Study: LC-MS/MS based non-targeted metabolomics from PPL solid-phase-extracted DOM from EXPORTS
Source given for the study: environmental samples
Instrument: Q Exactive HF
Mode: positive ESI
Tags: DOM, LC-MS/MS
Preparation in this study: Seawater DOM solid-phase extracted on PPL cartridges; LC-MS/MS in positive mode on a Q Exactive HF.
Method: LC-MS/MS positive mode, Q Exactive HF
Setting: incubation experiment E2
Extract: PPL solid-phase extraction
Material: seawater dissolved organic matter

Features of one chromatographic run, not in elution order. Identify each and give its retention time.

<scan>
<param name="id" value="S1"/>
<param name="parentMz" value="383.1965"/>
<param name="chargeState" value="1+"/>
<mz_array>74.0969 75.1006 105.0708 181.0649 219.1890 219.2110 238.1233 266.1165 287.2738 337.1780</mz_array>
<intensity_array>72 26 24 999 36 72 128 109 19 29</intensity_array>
<ion>"C4H12N+" "" "" "C13H9O+" "" "" "C16H16NO+ loss of C6H11NO3" "" "" ""</ion>
</scan>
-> Ion C22H27N2O4+, likely [M+H]+ of C22H26N2O4; structure open. Estimated probability 0.96. tR 7.9 min.

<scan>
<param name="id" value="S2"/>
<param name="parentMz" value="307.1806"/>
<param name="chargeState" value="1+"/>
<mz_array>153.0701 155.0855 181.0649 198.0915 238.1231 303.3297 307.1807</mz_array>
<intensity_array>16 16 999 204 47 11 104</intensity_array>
<ion>"" "" "C13H9O+ loss of C7H14N2" "C13H12NO+ loss of C7H11N" "C16H16NO+ loss of C4H7N" "" "C20H23N2O+ precursor"</ion>
</scan>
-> Ion formula C20H23N2O+; adduct and structure open. Estimated probability 0.98. tR 9.2 min.

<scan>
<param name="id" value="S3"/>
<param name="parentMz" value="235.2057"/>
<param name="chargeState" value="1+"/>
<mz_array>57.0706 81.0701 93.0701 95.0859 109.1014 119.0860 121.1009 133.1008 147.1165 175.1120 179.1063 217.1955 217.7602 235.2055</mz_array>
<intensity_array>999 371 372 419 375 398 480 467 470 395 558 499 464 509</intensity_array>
<ion>"C4H9+ loss of C12H18O" "C6H9+ loss of C10H18O" "C7H9+ loss of C9H18O" "C7H11+ loss of C9H16O" "C8H13+ loss of C8H14O" "C9H11+ loss of C7H16O" "C9H13+ loss of C7H14O" "C10H13+ loss of C6H14O" "C11H15+ loss of C5H12O" "" "" "C16H25+ loss of H2O" "" "C16H27O+ precursor"</ion>
</scan>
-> Ion formula C16H27O+; adduct and structure open. Estimated probability 0.99. tR 9.2 min.

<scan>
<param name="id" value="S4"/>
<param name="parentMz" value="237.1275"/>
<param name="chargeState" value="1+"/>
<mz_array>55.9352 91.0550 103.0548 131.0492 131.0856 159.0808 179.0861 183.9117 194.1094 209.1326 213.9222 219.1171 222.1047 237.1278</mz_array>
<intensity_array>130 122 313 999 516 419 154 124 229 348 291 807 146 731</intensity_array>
<ion>"" "C7H7+ loss of C10H10O" "C8H7+ loss of C9H10O" "C9H7O+ loss of C8H10" "C10H11+ loss of C7H6O" "C11H11O+ loss of C6H6" "C14H11+ loss of C3H6O" "" "C15H14+•" "C16H17+ loss of CO" "" "C17H15+ loss of H2O" "C16H14O+•" "C17H17O+ precursor"</ion>
</scan>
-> Ion formula C17H17O+; adduct and structure open. Estimated probability 1.00. tR 8.1 min.

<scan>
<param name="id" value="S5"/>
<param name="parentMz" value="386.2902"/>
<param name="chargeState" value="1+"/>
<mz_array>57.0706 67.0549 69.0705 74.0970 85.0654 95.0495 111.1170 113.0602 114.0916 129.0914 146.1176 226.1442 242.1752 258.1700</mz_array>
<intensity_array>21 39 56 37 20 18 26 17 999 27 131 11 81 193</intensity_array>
<ion>"" "" "C5H9+" "" "" "" "" "" "C6H12NO+" "" "C7H16NO2+" "" "C13H24NO3+ loss of C8H16O2" "C13H24NO4+ loss of C8H16O"</ion>
</scan>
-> Ion C21H40NO5+, likely [M+H]+ of C21H39NO5; structure open. Estimated probability 0.87. tR 9.6 min.

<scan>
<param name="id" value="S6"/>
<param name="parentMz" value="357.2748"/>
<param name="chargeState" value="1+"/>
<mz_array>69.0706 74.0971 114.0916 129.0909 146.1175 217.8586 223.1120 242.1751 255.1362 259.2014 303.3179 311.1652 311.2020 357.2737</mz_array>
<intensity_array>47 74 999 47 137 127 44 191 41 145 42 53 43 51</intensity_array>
<ion>"C5H9+" "C4H12N+" "C6H12NO+" "C7H13O2+" "C7H16NO2+" "" "" "C13H24NO3+ loss of C6H13NO" "" "" "" "" "" "C19H37N2O4+ precursor"</ion>
</scan>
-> Ion C19H37N2O4+, likely [M+H]+ of C19H36N2O4; structure open. Class: Fatty Acyls. Estimated probability 0.92. tR 7.0 min.

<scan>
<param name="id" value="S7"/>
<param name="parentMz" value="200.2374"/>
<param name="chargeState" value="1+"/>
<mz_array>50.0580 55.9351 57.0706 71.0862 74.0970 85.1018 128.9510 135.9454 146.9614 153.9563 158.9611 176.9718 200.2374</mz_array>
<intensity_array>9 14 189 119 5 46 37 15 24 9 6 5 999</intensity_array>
<ion>"" "" "C4H9+ loss of C9H21N" "C5H11+ loss of C8H19N" "" "C6H13+ loss of C7H17N" "" "" "" "" "" "" "C13H30N+ precursor"</ion>
</scan>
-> Ion formula C13H30N+; adduct and structure open. Class: Organonitrogen compounds. Estimated probability 1.00. tR 7.5 min.

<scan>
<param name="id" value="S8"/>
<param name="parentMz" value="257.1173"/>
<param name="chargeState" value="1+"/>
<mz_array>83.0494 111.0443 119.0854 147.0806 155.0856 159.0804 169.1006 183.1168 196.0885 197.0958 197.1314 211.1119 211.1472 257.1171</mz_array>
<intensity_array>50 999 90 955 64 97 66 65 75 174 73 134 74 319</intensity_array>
<ion>"C5H7O+ loss of C11H10O2" "C6H7O2+ loss of C10H10O" "C9H11+ loss of C7H6O3" "C10H11O+ loss of C6H6O2" "C12H11+ loss of C4H6O3" "C11H11O+ loss of C5H6O2" "" "C14H15+ loss of C2H2O3" "" "C14H13O+ loss of C2H4O2" "" "C15H15O+ loss of CH2O2" "" "C16H17O3+ precursor"</ion>
</scan>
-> Ion formula C16H17O3+; adduct and structure open. Estimated probability 0.99. tR 7.8 min.

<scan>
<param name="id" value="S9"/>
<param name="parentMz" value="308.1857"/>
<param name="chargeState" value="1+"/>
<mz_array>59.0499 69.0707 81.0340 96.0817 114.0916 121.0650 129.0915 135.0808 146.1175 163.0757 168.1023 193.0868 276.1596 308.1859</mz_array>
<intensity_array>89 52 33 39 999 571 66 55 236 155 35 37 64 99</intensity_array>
<ion>"C3H7O+" "C5H9+" "" "" "C6H12NO+ loss of C11H14O3" "C8H9O+ loss of C9H17NO3" "C7H13O2+ loss of C10H13NO2" "C9H11O+ loss of C8H15NO3" "C7H16NO2+ loss of C10H10O2" "C10H11O2+ loss of C7H15NO2" "" "" "C16H22NO3+ loss of CH4O" "C17H26NO4+ precursor"</ion>
</scan>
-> Ion C17H26NO4+, likely [M+H]+ of C17H25NO4; structure open. Estimated probability 0.90. tR 8.2 min.
Candidates for C17H25NO4 [M+H]+, with the chance of each: COC(=O)CCCCCNC(=O)CCc1ccc(OC)cc1 (in silico) 0.13; none of these 0.87
